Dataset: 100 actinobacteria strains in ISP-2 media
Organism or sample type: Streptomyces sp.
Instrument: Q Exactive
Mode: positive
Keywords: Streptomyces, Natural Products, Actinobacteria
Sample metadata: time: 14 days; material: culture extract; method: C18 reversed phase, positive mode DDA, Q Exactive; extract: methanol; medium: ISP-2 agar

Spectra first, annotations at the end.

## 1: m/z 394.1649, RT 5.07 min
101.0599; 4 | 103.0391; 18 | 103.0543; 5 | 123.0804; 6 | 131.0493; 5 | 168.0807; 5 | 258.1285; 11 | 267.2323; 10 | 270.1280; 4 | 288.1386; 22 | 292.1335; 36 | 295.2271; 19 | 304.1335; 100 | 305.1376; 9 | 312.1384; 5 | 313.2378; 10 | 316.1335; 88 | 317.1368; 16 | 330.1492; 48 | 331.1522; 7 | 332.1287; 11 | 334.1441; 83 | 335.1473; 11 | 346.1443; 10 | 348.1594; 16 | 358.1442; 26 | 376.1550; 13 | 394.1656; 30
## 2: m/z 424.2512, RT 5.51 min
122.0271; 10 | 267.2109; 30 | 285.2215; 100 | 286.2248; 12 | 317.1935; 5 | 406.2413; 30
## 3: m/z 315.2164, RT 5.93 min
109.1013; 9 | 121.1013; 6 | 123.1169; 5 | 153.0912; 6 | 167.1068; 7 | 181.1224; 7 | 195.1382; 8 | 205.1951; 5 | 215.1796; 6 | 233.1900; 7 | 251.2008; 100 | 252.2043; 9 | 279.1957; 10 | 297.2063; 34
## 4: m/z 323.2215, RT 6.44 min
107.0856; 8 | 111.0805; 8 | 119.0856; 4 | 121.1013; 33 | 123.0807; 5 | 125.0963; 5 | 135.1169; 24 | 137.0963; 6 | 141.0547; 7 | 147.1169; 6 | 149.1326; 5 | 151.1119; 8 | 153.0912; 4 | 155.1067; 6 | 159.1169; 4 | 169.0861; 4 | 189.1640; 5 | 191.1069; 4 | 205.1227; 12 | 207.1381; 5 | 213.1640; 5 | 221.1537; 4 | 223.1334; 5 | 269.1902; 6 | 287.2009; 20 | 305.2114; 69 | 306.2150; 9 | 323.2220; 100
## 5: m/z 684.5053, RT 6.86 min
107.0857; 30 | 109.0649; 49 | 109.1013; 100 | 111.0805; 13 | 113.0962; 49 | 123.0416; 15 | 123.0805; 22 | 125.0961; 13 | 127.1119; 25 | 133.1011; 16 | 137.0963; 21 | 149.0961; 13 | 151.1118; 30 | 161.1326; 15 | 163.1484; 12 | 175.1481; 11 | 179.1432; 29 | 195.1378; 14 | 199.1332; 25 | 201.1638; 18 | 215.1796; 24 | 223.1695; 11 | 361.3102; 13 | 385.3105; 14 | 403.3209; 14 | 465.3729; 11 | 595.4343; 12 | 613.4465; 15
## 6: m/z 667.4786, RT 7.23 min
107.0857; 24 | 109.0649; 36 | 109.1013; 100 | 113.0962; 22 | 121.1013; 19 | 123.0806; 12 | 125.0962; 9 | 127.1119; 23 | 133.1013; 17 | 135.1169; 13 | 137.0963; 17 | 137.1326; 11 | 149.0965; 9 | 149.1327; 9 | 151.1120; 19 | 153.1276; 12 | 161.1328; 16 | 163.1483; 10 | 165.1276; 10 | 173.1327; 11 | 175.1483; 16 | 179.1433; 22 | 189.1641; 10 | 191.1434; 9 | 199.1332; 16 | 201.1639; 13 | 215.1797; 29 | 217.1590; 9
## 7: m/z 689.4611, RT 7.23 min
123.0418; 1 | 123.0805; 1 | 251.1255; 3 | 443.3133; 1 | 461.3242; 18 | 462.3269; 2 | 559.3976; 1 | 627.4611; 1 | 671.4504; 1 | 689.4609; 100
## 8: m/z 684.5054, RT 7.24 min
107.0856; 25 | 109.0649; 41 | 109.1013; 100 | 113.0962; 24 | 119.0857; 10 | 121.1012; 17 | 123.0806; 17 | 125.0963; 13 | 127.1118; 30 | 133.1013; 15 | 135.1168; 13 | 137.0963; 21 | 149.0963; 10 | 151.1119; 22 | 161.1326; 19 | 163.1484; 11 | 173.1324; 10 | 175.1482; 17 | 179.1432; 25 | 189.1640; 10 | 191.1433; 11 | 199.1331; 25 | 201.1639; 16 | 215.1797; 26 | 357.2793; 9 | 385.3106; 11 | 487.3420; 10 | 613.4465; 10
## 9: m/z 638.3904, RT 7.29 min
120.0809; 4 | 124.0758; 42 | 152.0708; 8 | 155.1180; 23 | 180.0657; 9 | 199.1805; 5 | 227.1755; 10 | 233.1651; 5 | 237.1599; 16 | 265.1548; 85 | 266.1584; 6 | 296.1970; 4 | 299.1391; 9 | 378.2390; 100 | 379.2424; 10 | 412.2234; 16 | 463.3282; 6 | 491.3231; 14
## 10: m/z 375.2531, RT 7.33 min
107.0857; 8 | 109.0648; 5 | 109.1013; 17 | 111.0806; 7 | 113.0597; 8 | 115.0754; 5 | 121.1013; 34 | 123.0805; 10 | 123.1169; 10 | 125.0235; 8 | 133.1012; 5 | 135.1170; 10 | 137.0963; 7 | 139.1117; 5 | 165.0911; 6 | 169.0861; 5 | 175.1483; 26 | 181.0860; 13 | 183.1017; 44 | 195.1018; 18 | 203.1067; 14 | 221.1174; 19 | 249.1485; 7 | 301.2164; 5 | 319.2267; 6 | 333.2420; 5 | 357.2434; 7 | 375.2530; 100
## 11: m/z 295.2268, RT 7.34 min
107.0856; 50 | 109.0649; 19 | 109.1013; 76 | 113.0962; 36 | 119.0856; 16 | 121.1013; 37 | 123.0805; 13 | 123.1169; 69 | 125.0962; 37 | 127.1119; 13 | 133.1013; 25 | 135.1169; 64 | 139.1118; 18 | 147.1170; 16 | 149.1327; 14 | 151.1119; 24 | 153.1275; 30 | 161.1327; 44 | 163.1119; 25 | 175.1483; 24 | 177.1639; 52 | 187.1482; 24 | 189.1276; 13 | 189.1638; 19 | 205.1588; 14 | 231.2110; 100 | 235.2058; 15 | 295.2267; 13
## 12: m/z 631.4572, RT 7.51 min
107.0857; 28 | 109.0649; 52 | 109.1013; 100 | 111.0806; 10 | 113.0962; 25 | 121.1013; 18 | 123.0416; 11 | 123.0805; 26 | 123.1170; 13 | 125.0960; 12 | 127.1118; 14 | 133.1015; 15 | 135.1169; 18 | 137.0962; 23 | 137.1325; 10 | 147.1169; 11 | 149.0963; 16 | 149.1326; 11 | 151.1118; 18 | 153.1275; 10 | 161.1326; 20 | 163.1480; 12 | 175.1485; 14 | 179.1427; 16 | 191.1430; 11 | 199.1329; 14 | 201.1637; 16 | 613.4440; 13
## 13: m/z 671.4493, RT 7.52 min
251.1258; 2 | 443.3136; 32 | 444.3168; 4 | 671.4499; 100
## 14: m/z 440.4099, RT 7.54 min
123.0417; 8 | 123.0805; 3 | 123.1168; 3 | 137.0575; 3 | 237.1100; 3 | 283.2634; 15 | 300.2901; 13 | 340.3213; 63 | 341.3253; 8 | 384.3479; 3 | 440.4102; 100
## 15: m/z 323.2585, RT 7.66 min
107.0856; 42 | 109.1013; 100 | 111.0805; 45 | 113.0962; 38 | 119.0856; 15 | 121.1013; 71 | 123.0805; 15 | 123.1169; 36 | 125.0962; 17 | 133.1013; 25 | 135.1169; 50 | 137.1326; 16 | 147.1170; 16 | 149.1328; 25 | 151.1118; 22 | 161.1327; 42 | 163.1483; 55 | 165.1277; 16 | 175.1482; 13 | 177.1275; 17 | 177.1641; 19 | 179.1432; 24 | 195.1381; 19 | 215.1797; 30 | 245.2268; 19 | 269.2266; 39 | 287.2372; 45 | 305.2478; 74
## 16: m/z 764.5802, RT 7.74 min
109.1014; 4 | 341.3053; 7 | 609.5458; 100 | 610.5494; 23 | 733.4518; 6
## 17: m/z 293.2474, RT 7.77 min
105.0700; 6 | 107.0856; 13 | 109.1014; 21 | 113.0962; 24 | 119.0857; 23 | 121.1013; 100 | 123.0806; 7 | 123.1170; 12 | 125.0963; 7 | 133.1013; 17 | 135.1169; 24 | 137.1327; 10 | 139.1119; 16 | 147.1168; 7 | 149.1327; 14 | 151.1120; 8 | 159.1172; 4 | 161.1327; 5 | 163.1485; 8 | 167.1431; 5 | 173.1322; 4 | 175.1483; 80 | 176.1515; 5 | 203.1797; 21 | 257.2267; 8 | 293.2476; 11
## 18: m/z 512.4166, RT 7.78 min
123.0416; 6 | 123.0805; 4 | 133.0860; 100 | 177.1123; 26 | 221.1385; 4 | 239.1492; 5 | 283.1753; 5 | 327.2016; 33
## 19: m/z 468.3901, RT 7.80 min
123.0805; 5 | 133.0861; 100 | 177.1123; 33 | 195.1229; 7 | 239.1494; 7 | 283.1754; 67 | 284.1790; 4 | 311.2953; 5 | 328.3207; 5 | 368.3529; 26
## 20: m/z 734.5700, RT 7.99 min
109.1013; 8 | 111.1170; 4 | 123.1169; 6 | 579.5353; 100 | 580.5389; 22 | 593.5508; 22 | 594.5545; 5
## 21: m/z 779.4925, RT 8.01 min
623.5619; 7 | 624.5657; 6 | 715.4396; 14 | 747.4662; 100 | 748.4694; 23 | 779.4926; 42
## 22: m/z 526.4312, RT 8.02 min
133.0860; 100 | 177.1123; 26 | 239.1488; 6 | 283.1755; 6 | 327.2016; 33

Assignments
1 (394.1649): Ion C23H24NO5+, likely [M+H]+ of C23H23NO5; structure open.
Peaks: m/z 101.0599 C5H9O2+; m/z 103.0391 C4H7O3+; m/z 103.0543 C8H7+; m/z 123.0804 C8H11O+; m/z 131.0493 C9H7O+; m/z 168.0807 C12H10N+; m/z 258.1285 C19H16N+ loss of C4H8O5; m/z 270.1280 C20H16N+ loss of C3H8O5; m/z 288.1386 C20H18NO+ loss of C3H6O4; m/z 292.1335 C19H18NO2+ loss of C4H6O3; m/z 304.1335 C20H18NO2+ loss of C3H6O3; m/z 312.1384 C22H18NO+ loss of CH6O4; m/z 316.1335 C21H18NO2+ loss of C2H6O3; m/z 330.1492 C22H20NO2+ loss of CH2O2 + H2O; m/z 332.1287 C21H18NO3+ loss of C2H6O2; m/z 334.1441 C21H20NO3+ loss of C2H4O2; m/z 346.1443 C22H20NO3+ loss of CH4O2; m/z 348.1594 C22H22NO3+ loss of CH2O2; m/z 358.1442 C23H20NO3+ loss of 2 H2O; m/z 376.1550 C23H22NO4+ loss of H2O; m/z 394.1656 C23H24NO5+ (precursor)
2 (424.2512): Ion C23H38NO4S+, likely [M+H]+ of C23H37NO4S; structure open.
Peaks: m/z 122.0271 C3H8NO2S+; m/z 267.2109 C20H27+ loss of C3H11NO4S; m/z 285.2215 C20H29O+ loss of C3H9NO3S; m/z 317.1935 C20H29OS+ loss of C3H9NO3; m/z 406.2413 C23H36NO3S+ loss of H2O
3 (315.2164): Ion C17H31O5+, likely [M+H]+ of C17H30O5; structure open. Estimated probability 0.93.
Peaks: m/z 109.1013 C8H13+; m/z 121.1013 C9H13+ loss of C8H18O5; m/z 123.1169 C9H15+ loss of C8H16O5; m/z 153.0912 C9H13O2+ loss of C8H18O3; m/z 167.1068 C10H15O2+ loss of C7H16O3; m/z 181.1224 C11H17O2+ loss of C6H14O3; m/z 195.1382 C12H19O2+ loss of C5H12O3; m/z 205.1951 C15H25+ loss of C2H6O5; m/z 215.1796 C16H23+ loss of CH8O5; m/z 233.1900 C16H25O+ loss of CH6O4; m/z 251.2008 C16H27O2+ loss of CH2O2 + H2O; m/z 279.1957 C17H27O3+ loss of 2 H2O; m/z 297.2063 C17H29O4+ loss of H2O
4 (323.2215): The ion is C19H31O4+.
Peaks: m/z 107.0856 C8H11+; m/z 111.0805 C7H11O+; m/z 119.0856 C9H11+; m/z 121.1013 C9H13+; m/z 123.0807 C8H11O+; m/z 125.0963 C8H13O+ loss of C11H18O3; m/z 135.1169 C10H15+ loss of C9H16O4; m/z 137.0963 C9H13O+ loss of C10H18O3; m/z 141.0547 C7H9O3+ loss of C12H22O; m/z 147.1169 C11H15+ loss of C8H16O4; m/z 149.1326 C11H17+ loss of C8H14O4; m/z 151.1119 C10H15O+ loss of C9H16O3; m/z 153.0912 C9H13O2+ loss of C10H18O2; m/z 155.1067 C9H15O2+ loss of C10H16O2; m/z 159.1169 C12H15+ loss of C7H16O4; m/z 169.0861 C9H13O3+ loss of C10H18O; m/z 189.1640 C14H21+ loss of C5H10O4; m/z 191.1069 C12H15O2+ loss of C7H16O2; m/z 205.1227 C13H17O2+ loss of C6H14O2; m/z 207.1381 C13H19O2+ loss of C6H12O2; m/z 213.1640 C16H21+ loss of C3H10O4; m/z 221.1537 C14H21O2+ loss of C5H10O2; m/z 223.1334 C13H19O3+ loss of C6H12O; m/z 269.1902 C19H25O+ loss of 3 H2O; m/z 287.2009 C19H27O2+ loss of 2 H2O; m/z 305.2114 C19H29O3+ loss of H2O; m/z 323.2220 C19H31O4+ (precursor)
5 (684.5053): Ion C38H70NO9+, likely [M+NH4]+ of C38H66O9; structure open. Estimated probability 0.97.
Peaks: m/z 107.0857 C8H11+; m/z 109.0649 C7H9O+; m/z 109.1013 C8H13+; m/z 111.0805 C7H11O+; m/z 113.0962 C7H13O+; m/z 123.0805 C8H11O+; m/z 125.0961 C8H13O+; m/z 127.1119 C8H15O+; m/z 133.1011 C10H13+; m/z 137.0963 C9H13O+; m/z 149.0961 C10H13O+; m/z 151.1118 C10H15O+; m/z 161.1326 C12H17+; m/z 163.1484 C12H19+; m/z 175.1481 C13H19+; m/z 179.1432 C12H19O+; m/z 195.1378 C12H19O2+; m/z 199.1332 C11H19O3+; m/z 201.1638 C15H21+; m/z 215.1796 C16H23+; m/z 223.1695 C14H23O2+; m/z 361.3102 C24H41O2+; m/z 403.3209 C26H43O3+; m/z 595.4343 C38H59O5+ loss of H11NO4; m/z 613.4465 C38H61O6+ loss of H9NO3
6 (667.4786): The ion is C38H67O9+. Another ion of the same compound would help confirm this.
Peaks: m/z 107.0857 C8H11+; m/z 109.0649 C7H9O+; m/z 109.1013 C8H13+; m/z 113.0962 C7H13O+; m/z 121.1013 C9H13+; m/z 123.0806 C8H11O+; m/z 125.0962 C8H13O+; m/z 127.1119 C8H15O+; m/z 133.1013 C10H13+; m/z 135.1169 C10H15+; m/z 137.0963 C9H13O+; m/z 137.1326 C10H17+; m/z 149.0965 C10H13O+; m/z 149.1327 C11H17+; m/z 151.1120 C10H15O+; m/z 153.1276 C10H17O+; m/z 161.1328 C12H17+; m/z 163.1483 C12H19+; m/z 165.1276 C11H17O+; m/z 173.1327 C13H17+; m/z 175.1483 C13H19+; m/z 179.1433 C12H19O+; m/z 189.1641 C14H21+; m/z 191.1434 C13H19O+; m/z 199.1332 C11H19O3+; m/z 201.1639 C15H21+; m/z 215.1797 C16H23+; m/z 217.1590 C15H21O+
7 (689.4611): Ion C38H66NaO9+, likely [M+Na]+ of C38H66O9; structure open. Another ion of the same compound would help confirm this. Estimated probability 0.91.
Peaks: m/z 123.0418 C5H8NaO2+; m/z 123.0805 C8H11O+; m/z 251.1255 C12H20NaO4+; m/z 627.4611 C37H64NaO6+ loss of CH2O3; m/z 671.4504 C38H64NaO8+ loss of H2O; m/z 689.4609 C38H66NaO9+ (precursor)
8 (684.5054): Ion C38H70NO9+, likely [M+NH4]+ of C38H66O9; structure open. Estimated probability 0.98.
Peaks: m/z 107.0856 C8H11+; m/z 109.0649 C7H9O+; m/z 109.1013 C8H13+; m/z 113.0962 C7H13O+; m/z 119.0857 C9H11+; m/z 121.1012 C9H13+; m/z 123.0806 C8H11O+; m/z 125.0963 C8H13O+; m/z 127.1118 C8H15O+; m/z 133.1013 C10H13+; m/z 135.1168 C10H15+; m/z 137.0963 C9H13O+; m/z 149.0963 C10H13O+; m/z 151.1119 C10H15O+; m/z 161.1326 C12H17+; m/z 163.1484 C12H19+; m/z 173.1324 C13H17+; m/z 175.1482 C13H19+; m/z 179.1432 C12H19O+; m/z 189.1640 C14H21+; m/z 191.1433 C13H19O+; m/z 199.1331 C11H19O3+; m/z 201.1639 C15H21+; m/z 215.1797 C16H23+; m/z 357.2793 C24H37O2+; m/z 613.4465 C38H61O6+ loss of H9NO3
9 (638.3904): Ion C35H52N5O6+, likely [M+H]+ of C35H51N5O6; structure open. Class: Carboxylic acids and derivatives. Estimated probability 0.99.
Peaks: m/z 120.0809 C8H10N+; m/z 124.0758 C7H10NO+; m/z 152.0708 C8H10NO2+; m/z 155.1180 C8H15N2O+; m/z 180.0657 C9H10NO3+; m/z 199.1805 C11H23N2O+; m/z 227.1755 C12H23N2O2+; m/z 233.1651 C14H21N2O+; m/z 237.1599 C13H21N2O2+; m/z 265.1548 C14H21N2O3+; m/z 296.1970 C15H26N3O3+; m/z 299.1391 C17H19N2O3+; m/z 378.2390 C20H32N3O4+; m/z 412.2234 C23H30N3O4+; m/z 463.3282 C25H43N4O4+ loss of C10H9NO2; m/z 491.3231 C26H43N4O5+ loss of C9H9NO
10 (375.2531): The ion is C23H35O4+. Estimated probability 0.99.
Peaks: m/z 107.0857 C8H11+; m/z 109.0648 C7H9O+; m/z 109.1013 C8H13+; m/z 111.0806 C7H11O+; m/z 113.0597 C6H9O2+; m/z 115.0754 C6H11O2+; m/z 121.1013 C9H13+; m/z 123.0805 C8H11O+; m/z 123.1169 C9H15+; m/z 125.0235 C6H5O3+; m/z 133.1012 C10H13+; m/z 135.1170 C10H15+; m/z 137.0963 C9H13O+; m/z 139.1117 C9H15O+; m/z 165.0911 C10H13O2+; m/z 169.0861 C9H13O3+; m/z 175.1483 C13H19+; m/z 181.0860 C10H13O3+ loss of C13H22O; m/z 183.1017 C10H15O3+ loss of C13H20O; m/z 195.1018 C11H15O3+ loss of C12H20O; m/z 203.1067 C13H15O2+ loss of C10H20O2; m/z 221.1174 C13H17O3+ loss of C10H18O; m/z 249.1485 C15H21O3+ loss of C8H14O; m/z 301.2164 C20H29O2+ loss of C3H6O2; m/z 319.2267 C20H31O3+ loss of C3H4O; m/z 333.2420 C21H33O3+ loss of C2H2O; m/z 357.2434 C23H33O3+ loss of H2O; m/z 375.2530 C23H35O4+ (precursor)
11 (295.2268): Ion C18H31O3+, likely [M+H]+ of C18H30O3; structure open. Estimated probability 0.88.
Peaks: m/z 107.0856 C8H11+ loss of C10H20O3; m/z 109.0649 C7H9O+ loss of C11H22O2; m/z 109.1013 C8H13+ loss of C10H18O3; m/z 113.0962 C7H13O+ loss of C11H18O2; m/z 119.0856 C9H11+ loss of C9H20O3; m/z 121.1013 C9H13+ loss of C9H18O3; m/z 123.0805 C8H11O+ loss of C10H20O2; m/z 123.1169 C9H15+ loss of C9H16O3; m/z 125.0962 C8H13O+ loss of C10H18O2; m/z 127.1119 C8H15O+ loss of C10H16O2; m/z 133.1013 C10H13+ loss of C8H18O3; m/z 135.1169 C10H15+ loss of C8H16O3; m/z 139.1118 C9H15O+ loss of C9H16O2; m/z 147.1170 C11H15+ loss of C7H16O3; m/z 149.1327 C11H17+ loss of C7H14O3; m/z 151.1119 C10H15O+ loss of C8H16O2; m/z 153.1275 C10H17O+ loss of C8H14O2; m/z 161.1327 C12H17+ loss of C6H14O3; m/z 163.1119 C11H15O+ loss of C7H16O2; m/z 175.1483 C13H19+ loss of C5H12O3; m/z 177.1639 C13H21+ loss of C5H10O3; m/z 189.1638 C14H21+ loss of C4H10O3; m/z 205.1588 C14H21O+ loss of C4H10O2; m/z 231.2110 C17H27+ loss of CH2O2 + H2O; m/z 235.2058 C16H27O+ loss of C2H4O2; m/z 295.2267 C18H31O3+ (precursor)
12 (631.4572): Ion formula probably C38H63O7+. Estimated probability 0.65.
Peaks: m/z 107.0857 C8H11+; m/z 109.0649 C7H9O+; m/z 109.1013 C8H13+; m/z 111.0806 C7H11O+; m/z 113.0962 C7H13O+; m/z 121.1013 C9H13+; m/z 123.0805 C8H11O+; m/z 123.1170 C9H15+; m/z 125.0960 C8H13O+; m/z 127.1118 C8H15O+; m/z 133.1015 C10H13+; m/z 135.1169 C10H15+; m/z 137.0962 C9H13O+; m/z 137.1325 C10H17+; m/z 147.1169 C11H15+; m/z 149.0963 C10H13O+; m/z 149.1326 C11H17+; m/z 151.1118 C10H15O+; m/z 153.1275 C10H17O+; m/z 161.1326 C12H17+; m/z 163.1480 C12H19+; m/z 175.1485 C13H19+; m/z 179.1427 C12H19O+; m/z 191.1430 C13H19O+; m/z 199.1329 C11H19O3+; m/z 201.1637 C15H21+; m/z 613.4440 C38H61O6+ loss of H2O
13 (671.4493): Ion C38H64NaO8+, likely [M+Na]+ of C38H64O8; structure open.
Peaks: m/z 251.1258 C12H20NaO4+; m/z 671.4499 C38H64NaO8+ (precursor)
14 (440.4099): Ion C27H54NO3+, likely [M+H]+ of C27H53NO3; structure open. Class: Fatty Acyls. Estimated probability 0.92.
Peaks: m/z 123.0805 C8H11O+; m/z 123.1168 C9H15+; m/z 283.2634 C18H35O2+ loss of C9H19NO; m/z 300.2901 C18H38NO2+ loss of C9H16O; m/z 340.3213 C21H42NO2+ loss of C6H12O; m/z 384.3479 C23H46NO3+ loss of C4H8; m/z 440.4102 C27H54NO3+ (precursor)
Chance of each structure for C27H53NO3 [M+H]+: 21% CCCCCCCCCCCCCCCC(=O)OCCN1C(C)(C)CC(O)CC1(C)C (in silico); 79% other
15 (323.2585): The ion is C20H35O3+. Estimated probability 1.00.
Peaks: m/z 107.0856 C8H11+; m/z 109.1013 C8H13+; m/z 111.0805 C7H11O+; m/z 113.0962 C7H13O+; m/z 119.0856 C9H11+; m/z 121.1013 C9H13+; m/z 123.0805 C8H11O+; m/z 123.1169 C9H15+; m/z 125.0962 C8H13O+ loss of C12H22O2; m/z 133.1013 C10H13+ loss of C10H22O3; m/z 135.1169 C10H15+ loss of C10H20O3; m/z 137.1326 C10H17+ loss of C10H18O3; m/z 147.1170 C11H15+ loss of C9H20O3; m/z 149.1328 C11H17+ loss of C9H18O3; m/z 151.1118 C10H15O+ loss of C10H20O2; m/z 161.1327 C12H17+ loss of C8H18O3; m/z 163.1483 C12H19+ loss of C8H16O3; m/z 165.1277 C11H17O+ loss of C9H18O2; m/z 175.1482 C13H19+ loss of C7H16O3; m/z 177.1275 C12H17O+ loss of C8H18O2; m/z 177.1641 C13H21+ loss of C7H14O3; m/z 179.1432 C12H19O+ loss of C8H16O2; m/z 195.1381 C12H19O2+ loss of C8H16O; m/z 245.2268 C18H29+ loss of C2H6O3; m/z 269.2266 C20H29+ loss of 3 H2O; m/z 287.2372 C20H31O+ loss of 2 H2O; m/z 305.2478 C20H33O2+ loss of H2O
16 (764.5802): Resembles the [M+H]+ spectrum of PC 30:0 (m/z 706.5381); the precursor differs by +C3H6O. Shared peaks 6, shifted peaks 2. So [M+H]+ of C41H82NO9P. Treat the relationship as a lead only.
Peaks: m/z 109.1014 C8H13+; m/z 609.5458 C38H73O5+ loss of C3H10NO4P
17 (293.2474): The ion is C19H33O2+.
Peaks: m/z 105.0700 C8H9+ loss of C11H24O2; m/z 107.0856 C8H11+ loss of C11H22O2; m/z 109.1014 C8H13+ loss of C11H20O2; m/z 113.0962 C7H13O+ loss of C12H20O; m/z 119.0857 C9H11+ loss of C10H22O2; m/z 121.1013 C9H13+ loss of C10H20O2; m/z 123.0806 C8H11O+ loss of C11H22O; m/z 123.1170 C9H15+ loss of C10H18O2; m/z 125.0963 C8H13O+ loss of C11H20O; m/z 133.1013 C10H13+ loss of C9H20O2; m/z 135.1169 C10H15+ loss of C9H18O2; m/z 137.1327 C10H17+ loss of C9H16O2; m/z 139.1119 C9H15O+ loss of C10H18O; m/z 147.1168 C11H15+ loss of C8H18O2; m/z 149.1327 C11H17+ loss of C8H16O2; m/z 151.1120 C10H15O+ loss of C9H18O; m/z 159.1172 C12H15+ loss of C7H18O2; m/z 161.1327 C12H17+ loss of C7H16O2; m/z 163.1485 C12H19+ loss of C7H14O2; m/z 167.1431 C11H19O+ loss of C8H14O; m/z 175.1483 C13H19+ loss of C6H14O2; m/z 203.1797 C15H23+ loss of C4H10O2; m/z 257.2267 C19H29+ loss of 2 H2O; m/z 293.2476 C19H33O2+ (precursor)
18 (512.4166): Ion C26H58NO8+, likely [M+NH4]+ of C26H54O8; structure open. Class: Organooxygen compounds. Estimated probability 0.95.
Peaks: m/z 123.0805 C8H11O+; m/z 133.0860 C6H13O3+; m/z 177.1123 C8H17O4+; m/z 221.1385 C10H21O5+; m/z 239.1492 C10H23O6+; m/z 283.1753 C12H27O7+; m/z 327.2016 C14H31O8+ loss of C12H27N
Chance of each structure for C26H54O8 [M+NH4]+: 38% Dodecylheptaglycol, CCCCCCCCCCCCOCCOCCOCCOCCOCCOCCOCCO; 4% CCCCCCCCCCC(C)OCCOCCOCCOCCOCCOCCOCCO (in silico); 4% CCCCCCCC(CCCC)OCCOCCOCCOCCOCCOCCOCCO; 54% other
19 (468.3901): The ion is C24H54NO7+.
Peaks: m/z 123.0805 C8H11O+; m/z 195.1229 C8H19O5+; m/z 239.1494 C10H23O6+; m/z 283.1754 C12H27O7+ loss of C12H27N; m/z 368.3529 C23H46NO2+ loss of CH8O5
20 (734.5700): The ion is C40H81NO8P+. Class: Glycerophospholipids.
Peaks: m/z 109.1013 C8H13+; m/z 111.1170 C8H15+; m/z 123.1169 C9H15+; m/z 579.5353 C37H71O4+ loss of C3H10NO4P; m/z 593.5508 C38H73O4+ loss of C2H8NO4P
21 (779.4925): No annotation.
22 (526.4312): Ion C27H60NO8+, likely [M+NH4]+ of C27H56O8; structure open.
Peaks: m/z 239.1488 C10H23O6+; m/z 283.1755 C12H27O7+; m/z 327.2016 C14H31O8+ loss of C13H29N
Chance of each structure for C27H56O8 [M+NH4]+: 17% CCCCCCCCCCCCCOCCOCCOCCOCCOCCOCCOCCO; 9% CCCCCCCCCCCC(C)OCCOCCOCCOCCOCCOCCOCCO (in silico); 74% other
